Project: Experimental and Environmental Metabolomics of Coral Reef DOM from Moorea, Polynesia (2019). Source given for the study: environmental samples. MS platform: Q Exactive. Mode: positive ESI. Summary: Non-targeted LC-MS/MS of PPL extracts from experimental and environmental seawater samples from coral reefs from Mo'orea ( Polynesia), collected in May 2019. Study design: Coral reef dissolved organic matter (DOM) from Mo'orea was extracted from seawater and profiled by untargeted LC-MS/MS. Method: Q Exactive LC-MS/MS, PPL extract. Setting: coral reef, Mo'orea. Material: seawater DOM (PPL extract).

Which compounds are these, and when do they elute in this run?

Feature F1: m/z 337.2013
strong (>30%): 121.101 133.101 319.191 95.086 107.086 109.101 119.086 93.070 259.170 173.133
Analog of Verrucarol (CC1=CC2OC3CC(O)C(C)(C2(CO)CC1)C31CO1); mass difference +70.0419, +C4H6O. Likely C19H28O5, observed as [M+H]+. The formula is firmer than the structure. RT 9.21 min.
Peak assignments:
  m/z 319.191 C19H27O4+ loss of H2O
  m/z 259.170 C17H23O2+ loss of C2H6O3
  m/z 133.101 C10H13+
  m/z 121.101 C9H13+
  m/z 119.086 C9H11+
  m/z 109.101 C8H13+
  m/z 107.086 C8H11+
  m/z 95.086 C7H11+
  m/z 93.070 C7H9+

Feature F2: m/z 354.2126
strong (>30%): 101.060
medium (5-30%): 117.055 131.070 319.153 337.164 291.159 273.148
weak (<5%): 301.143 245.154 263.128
Likely formula C15H28O8 ([M+NH4]+, ion C15H32NO8+). (p = 0.94). RT 6.43 min.
Peak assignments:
  m/z 131.070 C6H11O3+
  m/z 117.055 C5H9O3+
  m/z 101.060 C5H9O2+

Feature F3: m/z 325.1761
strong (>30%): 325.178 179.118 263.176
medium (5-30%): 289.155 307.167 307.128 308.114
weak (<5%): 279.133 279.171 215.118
Composition C16H25N2O5+; not identified further. (p = 0.91). RT 3.66 min.
Peak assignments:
  m/z 325.178 precursor
  m/z 307.167 C16H23N2O4+ loss of H2O
  m/z 289.155 C16H21N2O3+ loss of 2 H2O
  m/z 279.171 C15H23N2O3+ loss of CH2O2
  m/z 263.176 C15H23N2O2+ loss of CH2O3
  m/z 215.118 C13H15N2O+
  m/z 179.118 C10H15N2O+

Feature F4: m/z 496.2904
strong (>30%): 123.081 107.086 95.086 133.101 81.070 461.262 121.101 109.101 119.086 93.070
Composition C26H42NO8+; not identified further. (p = 1.00). RT 9.41 min.
Peak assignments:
  m/z 133.101 C10H13+
  m/z 123.081 C8H11O+
  m/z 121.101 C9H13+
  m/z 119.086 C9H11+
  m/z 109.101 C8H13+
  m/z 107.086 C8H11+
  m/z 95.086 C7H11+
  m/z 93.070 C7H9+
  m/z 81.070 C6H9+

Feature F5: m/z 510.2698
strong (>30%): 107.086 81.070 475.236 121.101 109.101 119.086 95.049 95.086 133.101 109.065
Likely formula C26H36O9 ([M+NH4]+, ion C26H40NO9+). (p = 0.99). RT 8.27 min.
Peak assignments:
  m/z 133.101 C10H13+
  m/z 121.101 C9H13+
  m/z 119.086 C9H11+
  m/z 109.101 C8H13+
  m/z 109.065 C7H9O+
  m/z 107.086 C8H11+
  m/z 95.086 C7H11+
  m/z 95.049 C6H7O+
  m/z 81.070 C6H9+

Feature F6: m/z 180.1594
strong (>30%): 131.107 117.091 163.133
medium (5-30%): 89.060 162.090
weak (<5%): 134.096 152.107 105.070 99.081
Likely formula C8H18O3 ([M+NH4]+, ion C8H22NO3+). (p = 0.92). RT 4.68 min.
Peak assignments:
  m/z 163.133 C8H19O3+ loss of NH3
  m/z 131.107 C7H15O2+ loss of CH7NO
  m/z 117.091 C6H13O2+ loss of C2H9NO
  m/z 89.060 C4H9O2+ loss of C4H13NO

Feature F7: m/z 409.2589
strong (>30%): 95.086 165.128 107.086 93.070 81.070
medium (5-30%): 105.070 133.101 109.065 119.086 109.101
Level 3: related to the [M+H]+ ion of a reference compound, CC1C2=CC(=O)OC2(O)CC2C1C(O)CC1C(C)(CO)CCCC21C, with +C3H6O (+58.0419 Da). Ion C23H37O6+, neutral C23H36O6. The formula is firmer than the structure. RT 10.32 min.
Peak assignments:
  m/z 165.128 C11H17O+
  m/z 133.101 C10H13+
  m/z 119.086 C9H11+
  m/z 109.101 C8H13+
  m/z 109.065 C7H9O+
  m/z 107.086 C8H11+
  m/z 105.070 C8H9+
  m/z 95.086 C7H11+
  m/z 93.070 C7H9+
  m/z 81.070 C6H9+

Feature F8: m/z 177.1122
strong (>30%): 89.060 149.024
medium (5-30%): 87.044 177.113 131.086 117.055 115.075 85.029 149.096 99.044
Composition C8H17O4+; not identified further. (p = 1.00). RT 2.49 min.
Peak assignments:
  m/z 177.113 precursor
  m/z 117.055 C5H9O3+ loss of C3H8O
  m/z 115.075 C6H11O2+ loss of C2H6O2
  m/z 99.044 C5H7O2+ loss of C3H10O2
  m/z 89.060 C4H9O2+ loss of C4H8O2
  m/z 87.044 C4H7O2+ loss of C4H10O2
  m/z 85.029 C4H5O2+ loss of C4H12O2

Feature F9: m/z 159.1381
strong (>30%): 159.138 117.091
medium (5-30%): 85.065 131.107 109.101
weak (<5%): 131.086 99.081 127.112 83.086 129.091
Composition C9H19O2+; not identified further. (p = 1.00). RT 10.18 min.
Peak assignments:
  m/z 159.138 precursor
  m/z 131.107 C7H15O2+ loss of C2H4
  m/z 129.091 C7H13O2+ loss of C2H6
  m/z 127.112 C8H15O+ loss of CH4O
  m/z 117.091 C6H13O2+ loss of C3H6
  m/z 109.101 C8H13+ loss of CH6O2
  m/z 99.081 C6H11O+ loss of C3H8O
  m/z 85.065 C5H9O+ loss of C4H10O
  m/z 83.086 C6H11+ loss of C3H8O2

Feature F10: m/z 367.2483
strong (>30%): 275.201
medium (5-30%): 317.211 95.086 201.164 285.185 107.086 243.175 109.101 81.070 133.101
Likely formula C21H34O5 ([M+H]+, ion C21H35O5+). (p = 0.94). RT 10.57 min.
Peak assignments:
  m/z 317.211 C20H29O3+ loss of CH6O2
  m/z 285.185 C19H25O2+ loss of C2H10O3
  m/z 275.201 C18H27O2+ loss of C3H8O3
  m/z 201.164 C15H21+
  m/z 133.101 C10H13+
  m/z 109.101 C8H13+
  m/z 107.086 C8H11+
  m/z 95.086 C7H11+
  m/z 81.070 C6H9+

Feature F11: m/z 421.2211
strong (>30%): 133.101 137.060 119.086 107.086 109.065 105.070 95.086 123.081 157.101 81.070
Composition C23H33O7+; not identified further. (p = 1.00). RT 7.90 min.
Peak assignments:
  m/z 157.101 C12H13+
  m/z 137.060 C8H9O2+
  m/z 133.101 C10H13+
  m/z 123.081 C8H11O+
  m/z 119.086 C9H11+
  m/z 109.065 C7H9O+
  m/z 107.086 C8H11+
  m/z 105.070 C8H9+
  m/z 95.086 C7H11+
  m/z 81.070 C6H9+

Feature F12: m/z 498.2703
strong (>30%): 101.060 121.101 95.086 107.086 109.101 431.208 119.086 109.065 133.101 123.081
Likely formula C25H36O9 ([M+NH4]+, ion C25H40NO9+). (p = 0.95). RT 8.87 min.
Peak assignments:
  m/z 431.208 C24H31O7+ loss of CH9NO2
  m/z 133.101 C10H13+
  m/z 123.081 C8H11O+
  m/z 121.101 C9H13+
  m/z 119.086 C9H11+
  m/z 109.101 C8H13+
  m/z 109.065 C7H9O+
  m/z 107.086 C8H11+
  m/z 101.060 C5H9O2+
  m/z 95.086 C7H11+

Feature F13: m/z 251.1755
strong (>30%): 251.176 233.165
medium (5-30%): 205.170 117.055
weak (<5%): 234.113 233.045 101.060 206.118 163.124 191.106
Likely formula C14H22N2O2 ([M+H]+, ion C14H23N2O2+). (p = 0.70). RT 4.18 min.
Peak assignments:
  m/z 251.176 precursor
  m/z 233.165 C14H21N2O+ loss of H2O
  m/z 206.118 C12H16NO2+ loss of C2H7N
  m/z 205.170 C13H21N2+ loss of CH2O2
  m/z 101.060 C5H9O2+

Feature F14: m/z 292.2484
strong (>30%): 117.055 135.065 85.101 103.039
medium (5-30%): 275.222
Likely formula C15H30O4 ([M+NH4]+, ion C15H34NO4+). (p = 0.98). RT 10.80 min.
Chance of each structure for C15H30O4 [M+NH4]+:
  methyl 2-(2-decoxyethoxy)acetate, CCCCCCCCCCOCCOCC(=O)OC (12%)
  not listed (88%)
Peak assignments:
  m/z 275.222 C15H31O4+ loss of NH3
  m/z 135.065 C5H11O4+
  m/z 117.055 C5H9O3+
  m/z 103.039 C4H7O3+
  m/z 85.101 C6H13+
